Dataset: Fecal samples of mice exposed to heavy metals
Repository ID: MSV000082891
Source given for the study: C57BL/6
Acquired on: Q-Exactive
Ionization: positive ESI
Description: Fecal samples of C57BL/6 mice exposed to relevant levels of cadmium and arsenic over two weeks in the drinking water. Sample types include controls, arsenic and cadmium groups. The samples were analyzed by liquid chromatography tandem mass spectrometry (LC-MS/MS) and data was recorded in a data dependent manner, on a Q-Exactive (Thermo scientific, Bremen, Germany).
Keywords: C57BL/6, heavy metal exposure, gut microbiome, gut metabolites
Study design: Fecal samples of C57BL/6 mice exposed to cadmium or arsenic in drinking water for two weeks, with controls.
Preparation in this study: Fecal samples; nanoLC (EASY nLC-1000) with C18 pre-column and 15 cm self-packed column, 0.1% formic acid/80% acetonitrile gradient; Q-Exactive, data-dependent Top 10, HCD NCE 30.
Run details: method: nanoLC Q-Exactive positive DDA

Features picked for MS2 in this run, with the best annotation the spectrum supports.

{"title": 1, "selected_ion_mz": 115.0757, "z": "1+", "rt_sec": 2, "masses": [115.0759, 97.0654, 97.0290, 79.0550, 73.0656, 69.0707, 69.0344, 59.0501, 55.0552], "heights": [13, 28, 4, 3, 17, 100, 3, 8, 20], "assignment": ["C6H11O2+ (precursor)", "C6H9O+ (loss of H2O)", "", "", "C4H9O+ (loss of C2H2O)", "C5H9+ (loss of CH2O2)", "", "C3H7O+ (loss of C3H4O)", "C4H7+ (loss of C2H4O2)"]}
-> Likely formula C6H10O2 ([M+H]+, ion C6H11O2+). Class: Lactones.

{"title": 2, "selected_ion_mz": 143.1068, "z": "1+", "rt_sec": 3, "masses": [143.1070, 125.0965, 125.0714, 107.0860, 97.1018, 97.0654, 84.9604, 83.0862, 69.0707, 55.0552], "heights": [25, 45, 28, 21, 100, 46, 22, 85, 89, 73], "assignment": ["C8H15O2+ (precursor)", "C8H13O+ (loss of H2O)", "", "C8H11+ (loss of 2 H2O)", "C7H13+ (loss of CH2O2)", "C6H9O+ (loss of C2H6O)", "", "C6H11+ (loss of C2H4O2)", "C5H9+ (loss of C3H6O2)", "C4H7+ (loss of C4H8O2)"]}
-> Likely formula C8H14O2 ([M+H]+, ion C8H15O2+).

{"title": 3, "selected_ion_mz": 157.1225, "z": "1+", "rt_sec": 3, "masses": [139.1120, 121.1017, 111.9689, 111.0811, 97.1018, 97.0655, 93.0706, 83.0863, 69.0708, 55.0552], "heights": [43, 31, 37, 29, 48, 34, 37, 51, 100, 40], "assignment": ["C9H15O+ (loss of H2O)", "C9H13+ (loss of 2 H2O)", "", "C7H11O+ (loss of C2H6O)", "C7H13+ (loss of C2H4O2)", "C6H9O+ (loss of C3H8O)", "C7H9+ (loss of C2H8O2)", "C6H11+ (loss of C3H6O2)", "C5H9+ (loss of C4H8O2)", "C4H7+"]}
-> Likely formula C9H16O2 ([M+H]+, ion C9H17O2+).
Chance of each structure for C9H16O2 [M+H]+: Hept-trans-2-en-1-yl acetate, CCCCC=CCOC(C)=O: 0.06 | hex-2-en-1-yl propanoate, CCCC=CCOC(=O)CC: 0.05 | Delta-nonalactone, CCCCC1CCCC(=O)O1: 0.05 | Allyl hexanoate, C=CCOC(=O)CCCCC: 0.03 | not listed: 0.81

{"title": 4, "selected_ion_mz": 221.1538, "z": "1+", "rt_sec": 3, "masses": [193.1593, 175.1487, 165.0914, 161.0964, 153.0913, 137.0964, 121.0652, 111.0810, 109.1017, 57.0709], "heights": [100, 54, 65, 36, 44, 72, 35, 77, 51, 78], "assignment": ["C13H21O+ (loss of CO)", "C13H19+ (loss of CH2O2)", "C10H13O2+ (loss of C4H8)", "C11H13O+ (loss of C3H8O)", "C9H13O2+ (loss of C5H8)", "C9H13O+ (loss of C5H8O)", "C8H9O+", "C7H11O+", "C8H13+", "C4H9+"]}
-> Ion formula C14H21O2+; adduct and structure open.

{"title": 5, "selected_ion_mz": 127.0755, "z": "1+", "rt_sec": 4, "masses": [127.0758, 109.1017, 109.0653, 90.9038, 85.0655, 81.0706, 71.0500, 69.0708, 67.0551, 57.0344], "heights": [24, 85, 32, 28, 39, 100, 24, 20, 42, 23], "assignment": ["C7H11O2+ (precursor)", "", "C7H9O+ (loss of H2O)", "", "C5H9O+ (loss of C2H2O)", "C6H9+ (loss of CH2O2)", "C4H7O+ (loss of C3H4O)", "C5H9+ (loss of C2H2O2)", "C5H7+ (loss of C2H4O2)", "C3H5O+ (loss of C4H6O)"]}
-> Ion formula C7H11O2+; adduct and structure open.

{"title": 6, "selected_ion_mz": 127.1119, "z": "1+", "rt_sec": 5, "masses": [109.1017, 109.0653, 90.9039, 85.0655, 81.0707, 71.0500, 69.0708, 67.0551, 57.0709, 57.0345], "heights": [86, 36, 29, 40, 100, 26, 19, 46, 17, 21], "assignment": ["C8H13+ (loss of H2O)", "", "", "C5H9O+ (loss of C3H6)", "C6H9+ (loss of C2H6O)", "C4H7O+ (loss of C4H8)", "C5H9+ (loss of C3H6O)", "C5H7+ (loss of C3H8O)", "C4H9+ (loss of C4H6O)", "C3H5O+ (loss of C5H10)"]}
-> Ion formula C8H15O+; adduct and structure open.

{"title": 7, "selected_ion_mz": 129.1275, "z": "1+", "rt_sec": 6, "masses": [111.0810, 111.0446, 93.0706, 83.0863, 83.0499, 71.0500, 69.0708, 59.0501, 55.0552, 55.0189], "heights": [27, 12, 8, 77, 20, 19, 100, 13, 53, 7], "assignment": ["", "", "", "C6H11+ (loss of C2H6O)", "", "C4H7O+ (loss of C4H10)", "C5H9+ (loss of C3H8O)", "C3H7O+ (loss of C5H10)", "C4H7+ (loss of C4H10O)", ""]}
-> Likely formula C8H16O ([M+H]+, ion C8H17O+).
Chance of each structure for C8H16O [M+H]+: 1-Octen-3-ol, C=CC(O)CCCCC: 0.11 | 3,4-dimethylhexanal, CCC(C)C(C)CC=O: 0.03 | not listed: 0.86

{"title": 8, "selected_ion_mz": 179.1067, "z": "1+", "rt_sec": 7, "masses": [179.1071, 161.0965, 161.0126, 123.0444, 121.0652, 119.0860, 117.9803, 84.9604, 59.0501, 57.0709], "heights": [100, 35, 10, 13, 12, 34, 20, 14, 33, 27], "assignment": ["C11H15O2+ (precursor)", "C11H13O+ (loss of H2O)", "", "C7H7O2+ (loss of C4H8)", "C8H9O+ (loss of C3H6O)", "C9H11+ (loss of C2H4O2)", "", "", "C3H7O+", "C4H9+"]}
-> Likely formula C11H14O2 ([M+H]+, ion C11H15O2+).
Chance of each structure for C11H14O2 [M+H]+: 4-tert-Butylbenzoic acid, CC(C)(C)c1ccc(C(=O)O)cc1: 0.09 | 1-[4-(2-hydroxypropan-2-yl)phenyl]ethanone, CC(=O)c1ccc(C(C)(C)O)cc1: 0.03 | 2-tert-butylbenzoic acid, CC(C)(C)c1ccccc1C(=O)O: 0.03 | not listed: 0.85

{"title": 9, "selected_ion_mz": 111.0808, "z": "1+", "rt_sec": 9, "masses": [111.0810, 97.0101, 93.0706, 91.0550, 88.0049, 83.0499, 69.0708, 67.0551, 55.0553, 55.0188], "heights": [100, 12, 37, 18, 34, 44, 54, 15, 48, 14], "assignment": ["C7H11O+ (precursor)", "", "C7H9+ (loss of H2O)", "", "", "C5H7O+ (loss of C2H4)", "C5H9+ (loss of C2H2O)", "C5H7+ (loss of C2H4O)", "C4H7+ (loss of C3H4O)", "C3H3O+ (loss of C4H8)"]}
-> Ion formula C7H11O+; adduct and structure open.

{"title": 10, "selected_ion_mz": 143.1432, "z": "1+", "rt_sec": 10, "masses": [125.0965, 125.0714, 125.0602, 107.0860, 97.1018, 97.0654, 84.9605, 83.0863, 69.0708, 55.0552], "heights": [39, 26, 21, 23, 100, 47, 33, 90, 88, 75], "assignment": ["", "", "", "", "C7H13+ (loss of C2H6O)", "", "", "C6H11+ (loss of C3H8O)", "C5H9+ (loss of C4H10O)", "C4H7+ (loss of C5H12O)"]}
-> Likely formula C9H18O ([M+H]+, ion C9H19O+).

{"title": 11, "selected_ion_mz": 114.0917, "z": "1+", "rt_sec": 12, "masses": [114.0919, 97.0655, 96.0532, 90.9483, 86.0609, 79.0550, 73.0657, 72.9380, 69.0708, 55.0552], "heights": [100, 20, 5, 12, 8, 7, 12, 56, 72, 12], "assignment": ["C6H12NO+ (precursor)", "C6H9O+ (loss of NH3)", "", "", "C4H8NO+ (loss of C2H4)", "C6H7+ (loss of H2O + NH3)", "C4H9O+ (loss of C2H3N)", "", "C5H9+ (loss of CH3NO)", "C4H7+ (loss of C2H5NO)"]}
-> Ion formula C6H12NO+; adduct and structure open.

{"title": 12, "selected_ion_mz": 187.1331, "z": "1+", "rt_sec": 14, "masses": [173.1178, 168.9256, 155.1071, 119.9757, 118.9680, 116.9523, 109.1018, 95.0862, 81.0707, 67.0551], "heights": [18, 27, 16, 42, 16, 14, 100, 16, 18, 44], "assignment": ["C9H17O3+ (loss of CH2)", "", "C9H15O2+ (loss of CH4O)", "", "", "", "C8H13+ (loss of C2H6O3)", "C7H11+ (loss of C3H8O3)", "C6H9+", "C5H7+"]}
-> Likely formula C10H18O3 ([M+H]+, ion C10H19O3+).

{"title": 13, "selected_ion_mz": 113.0965, "z": "1+", "rt_sec": 14, "masses": [113.0965, 95.0862, 95.0498, 90.9484, 85.0656, 72.9380, 71.0501, 67.0551, 57.0709, 57.0345], "heights": [9, 39, 75, 11, 22, 31, 43, 100, 12, 21], "assignment": ["C7H13O+ (precursor)", "C7H11+ (loss of H2O)", "", "", "C5H9O+ (loss of C2H4)", "", "C4H7O+ (loss of C3H6)", "C5H7+ (loss of C2H6O)", "C4H9+ (loss of C3H4O)", "C3H5O+ (loss of C4H8)"]}
-> Ion formula C7H13O+; adduct and structure open.

{"title": 14, "selected_ion_mz": 271.2635, "z": "1+", "rt_sec": 15, "masses": [271.2646, 117.0914, 103.0759, 97.1019, 95.0862, 85.1021, 83.0864, 71.0864, 69.0707, 57.0709], "heights": [84, 40, 74, 27, 21, 45, 33, 82, 28, 100], "assignment": ["C17H35O2+ (precursor)", "C6H13O2+", "C5H11O2+", "C7H13+", "C7H11+", "C6H13+", "C6H11+", "C5H11+", "C5H9+", "C4H9+"]}
-> Likely formula C17H34O2 ([M+H]+, ion C17H35O2+). Class: Fatty Acyls.
Chance of each structure for C17H34O2 [M+H]+: Methyl hexadecanoate, CCCCCCCCCCCCCCCC(=O)OC: 0.38 | not listed: 0.62

{"title": 15, "selected_ion_mz": 173.1174, "z": "1+", "rt_sec": 15, "masses": [155.9747, 149.9617, 132.9589, 131.9514, 111.9849, 109.1018, 95.0862, 90.9484, 81.0706, 67.0551], "heights": [62, 69, 34, 59, 37, 100, 85, 33, 33, 51], "assignment": ["", "", "", "", "", "C8H13+ (loss of CH2O2 + H2O)", "C7H11+ (loss of C2H6O3)", "", "C6H9+ (loss of C3H8O3)", "C5H7+"]}
-> Likely formula C9H16O3 ([M+H]+, ion C9H17O3+).

{"title": 16, "selected_ion_mz": 101.0602, "z": "1+", "rt_sec": 17, "masses": [101.0603, 83.0498, 59.0501, 55.0552], "heights": [35, 100, 30, 93], "assignment": ["C5H9O2+ (precursor)", "C5H7O+ (loss of H2O)", "C3H7O+ (loss of C2H2O)", "C4H7+ (loss of CH2O2)"]}
-> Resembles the [M+H]+ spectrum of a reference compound (Cc1cc(O)c(C)o1, m/z 113.0597); the precursor differs by -C. Likely C5H8O2, observed as [M+H]+. The formula is firmer than the structure.

{"title": 17, "selected_ion_mz": 169.1225, "z": "1+", "rt_sec": 21, "masses": [151.1122, 133.1016, 127.0395, 123.1173, 109.1018, 109.0653, 107.0861, 95.0863, 93.0705, 81.0707], "heights": [30, 14, 11, 41, 26, 11, 100, 22, 22, 21], "assignment": ["C10H15O+ (loss of H2O)", "C10H13+ (loss of 2 H2O)", "", "C9H15+ (loss of CH2O2)", "C8H13+ (loss of C2H4O2)", "C7H9O+ (loss of C3H8O)", "C8H11+ (loss of C2H6O2)", "C7H11+ (loss of C3H6O2)", "C7H9+ (loss of C3H8O2)", "C6H9+ (loss of C4H8O2)"]}
-> Likely formula C10H16O2 ([M+H]+, ion C10H17O2+).

{"title": 18, "selected_ion_mz": 115.1121, "z": "1+", "rt_sec": 24, "masses": [97.0655, 97.0291, 73.0657, 69.0707, 59.0501, 55.0552], "heights": [27, 5, 18, 100, 8, 20], "assignment": ["", "", "C4H9O+ (loss of C3H6)", "C5H9+ (loss of C2H6O)", "C3H7O+ (loss of C4H8)", "C4H7+ (loss of C3H8O)"]}
-> Likely formula C7H14O ([M+H]+, ion C7H15O+). Class: Organooxygen compounds.

{"title": 19, "selected_ion_mz": 157.0860, "z": "1+", "rt_sec": 27, "masses": [139.1120, 121.1016, 111.9689, 111.0810, 97.1018, 97.0654, 93.0705, 83.0863, 69.0708, 55.0552], "heights": [43, 33, 25, 29, 52, 35, 39, 53, 100, 35], "assignment": ["", "", "", "C7H11O+ (loss of CH2O2)", "", "C6H9O+ (loss of C2H4O2)", "C7H9+ (loss of CH2O2 + H2O)", "C6H11+ (loss of C2H2O3)", "C5H9+ (loss of C3H4O3)", "C4H7+"]}
-> Ion formula C8H13O3+; adduct and structure open.

{"title": 20, "selected_ion_mz": 249.1853, "z": "1+", "rt_sec": 32, "masses": [230.9936, 161.0964, 150.0676, 137.0600, 123.0446, 118.0780, 93.0705, 71.0864, 59.0501, 57.0708], "heights": [27, 100, 13, 82, 15, 20, 47, 24, 20, 25], "assignment": ["", "C11H13O+ (loss of C5H12O)", "C9H10O2+•", "C8H9O2+", "C7H7O2+", "C9H10+•", "C7H9+", "C5H11+", "C3H7O+", "C4H9+"]}
-> Likely formula C16H24O2 ([M+H]+, ion C16H25O2+).

{"title": 21, "selected_ion_mz": 221.1538, "z": "1+", "rt_sec": 36, "masses": [221.1542, 193.1594, 175.1486, 165.0915, 161.0965, 153.0915, 137.0965, 111.0810, 109.1018, 57.0709], "heights": [30, 100, 52, 58, 35, 39, 74, 79, 46, 81], "assignment": ["C14H21O2+ (precursor)", "C13H21O+ (loss of CO)", "C13H19+ (loss of CH2O2)", "C10H13O2+ (loss of C4H8)", "C11H13O+ (loss of C3H8O)", "C9H13O2+ (loss of C5H8)", "C9H13O+ (loss of C5H8O)", "C7H11O+", "C8H13+", "C4H9+"]}
-> Ion formula C14H21O2+; adduct and structure open.

{"title": 22, "selected_ion_mz": 157.1224, "z": "1+", "rt_sec": 36, "masses": [139.1121, 121.1017, 111.9689, 111.0811, 97.1019, 97.0655, 93.0706, 83.0863, 69.0708, 55.0552], "heights": [39, 29, 33, 30, 49, 31, 37, 48, 100, 39], "assignment": ["C9H15O+ (loss of H2O)", "C9H13+ (loss of 2 H2O)", "", "C7H11O+ (loss of C2H6O)", "C7H13+ (loss of C2H4O2)", "C6H9O+ (loss of C3H8O)", "C7H9+ (loss of C2H8O2)", "C6H11+ (loss of C3H6O2)", "C5H9+ (loss of C4H8O2)", "C4H7+"]}
-> Likely formula C9H16O2 ([M+H]+, ion C9H17O2+). Class: Lactones.
Chance of each structure for C9H16O2 [M+H]+: Hept-trans-2-en-1-yl acetate, CCCCC=CCOC(C)=O: 0.03 | hex-2-en-1-yl propanoate, CCCC=CCOC(=O)CC: 0.03 | Delta-nonalactone, CCCCC1CCCC(=O)O1: 0.03 | Allyl hexanoate, C=CCOC(=O)CCCCC: 0.03 | not listed: 0.88

{"title": 23, "selected_ion_mz": 127.1119, "z": "1+", "rt_sec": 38, "masses": [109.1017, 109.0654, 90.9039, 85.0655, 81.0707, 79.0550, 71.0500, 69.0708, 67.0551, 57.0345], "heights": [95, 37, 30, 42, 100, 20, 24, 22, 50, 25], "assignment": ["C8H13+ (loss of H2O)", "", "", "C5H9O+ (loss of C3H6)", "C6H9+ (loss of C2H6O)", "C6H7+ (loss of C2H8O)", "C4H7O+ (loss of C4H8)", "C5H9+ (loss of C3H6O)", "C5H7+ (loss of C3H8O)", "C3H5O+ (loss of C5H10)"]}
-> Ion formula C8H15O+; adduct and structure open.

{"title": 24, "selected_ion_mz": 199.1694, "z": "1+", "rt_sec": 42, "masses": [183.9127, 121.1016, 111.1173, 111.0812, 107.0859, 97.1018, 83.0863, 69.0708, 57.0709, 55.0552], "heights": [13, 9, 65, 10, 10, 18, 23, 100, 15, 16], "assignment": ["", "C9H13+ (loss of C3H10O2)", "C8H15+ (loss of C4H8O2)", "C7H11O+ (loss of C5H12O)", "C8H11+ (loss of C4H12O2)", "C7H13+", "C6H11+", "C5H9+", "C4H9+", "C4H7+"]}
-> Ion formula C12H23O2+; adduct and structure open.

{"title": 25, "selected_ion_mz": 114.0917, "z": "1+", "rt_sec": 45, "masses": [114.0918, 97.0654, 97.0291, 90.9484, 86.0608, 79.0550, 73.0656, 72.9379, 69.0707, 55.0552], "heights": [100, 22, 5, 10, 8, 7, 13, 36, 78, 12], "assignment": ["C6H12NO+ (precursor)", "C6H9O+ (loss of NH3)", "", "", "C4H8NO+ (loss of C2H4)", "C6H7+ (loss of H2O + NH3)", "C4H9O+ (loss of C2H3N)", "", "C5H9+ (loss of CH3NO)", "C4H7+ (loss of C2H5NO)"]}
-> Ion formula C6H12NO+; adduct and structure open.

{"title": 26, "selected_ion_mz": 187.1331, "z": "1+", "rt_sec": 47, "masses": [173.1178, 168.9256, 155.1071, 123.1173, 119.9756, 109.1017, 95.0862, 95.0499, 81.0707, 67.0551], "heights": [17, 22, 18, 13, 22, 100, 18, 10, 18, 43], "assignment": ["C9H17O3+ (loss of CH2)", "", "C9H15O2+ (loss of CH4O)", "C9H15+ (loss of CH2O2 + H2O)", "", "C8H13+ (loss of C2H6O3)", "C7H11+ (loss of C3H8O3)", "C6H7O+ (loss of C4H12O2)", "C6H9+", "C5H7+"]}
-> Likely formula C10H18O3 ([M+H]+, ion C10H19O3+).

{"title": 27, "selected_ion_mz": 173.1174, "z": "1+", "rt_sec": 48, "masses": [155.9749, 149.9616, 131.9512, 126.9723, 113.9409, 109.1018, 95.0862, 90.9483, 81.0706, 67.0551], "heights": [39, 68, 67, 30, 31, 100, 90, 30, 28, 46], "assignment": ["", "", "", "", "", "C8H13+ (loss of CH2O2 + H2O)", "C7H11+ (loss of C2H6O3)", "", "C6H9+ (loss of C3H8O3)", "C5H7+"]}
-> Likely formula C9H16O3 ([M+H]+, ion C9H17O3+).

{"title": 28, "selected_ion_mz": 115.0757, "z": "1+", "rt_sec": 50, "masses": [115.0759, 97.0655, 97.0291, 73.0656, 69.0707, 69.0344, 59.0501, 55.0552], "heights": [14, 28, 4, 17, 100, 3, 9, 20], "assignment": ["C6H11O2+ (precursor)", "C6H9O+ (loss of H2O)", "", "C4H9O+ (loss of C2H2O)", "C5H9+ (loss of CH2O2)", "", "C3H7O+ (loss of C3H4O)", "C4H7+ (loss of C2H4O2)"]}
-> Likely formula C6H10O2 ([M+H]+, ion C6H11O2+). Class: Lactones.

{"title": 29, "selected_ion_mz": 129.0912, "z": "1+", "rt_sec": 52, "masses": [129.0915, 111.0810, 111.0446, 83.0863, 83.0499, 73.0657, 71.0500, 69.0707, 59.0501, 55.0552], "heights": [13, 26, 10, 72, 20, 7, 17, 100, 12, 50], "assignment": ["C7H13O2+ (precursor)", "C7H11O+ (loss of H2O)", "", "C6H11+ (loss of CH2O2)", "C5H7O+ (loss of C2H6O)", "C4H9O+ (loss of C3H4O)", "C4H7O+ (loss of C3H6O)", "C5H9+ (loss of C2H4O2)", "C3H7O+ (loss of C4H6O)", "C4H7+ (loss of C3H6O2)"]}
-> Likely formula C7H12O2 ([M+H]+, ion C7H13O2+).

{"title": 30, "selected_ion_mz": 169.1225, "z": "1+", "rt_sec": 53, "masses": [151.1121, 133.1016, 127.0394, 123.1173, 109.1017, 109.0654, 107.0861, 95.0862, 93.0705, 81.0707], "heights": [31, 15, 11, 38, 24, 11, 100, 19, 23, 19], "assignment": ["C10H15O+ (loss of H2O)", "C10H13+ (loss of 2 H2O)", "", "C9H15+ (loss of CH2O2)", "C8H13+ (loss of C2H4O2)", "C7H9O+ (loss of C3H8O)", "C8H11+ (loss of C2H6O2)", "C7H11+ (loss of C3H6O2)", "C7H9+ (loss of C3H8O2)", "C6H9+ (loss of C4H8O2)"]}
-> Likely formula C10H16O2 ([M+H]+, ion C10H17O2+).
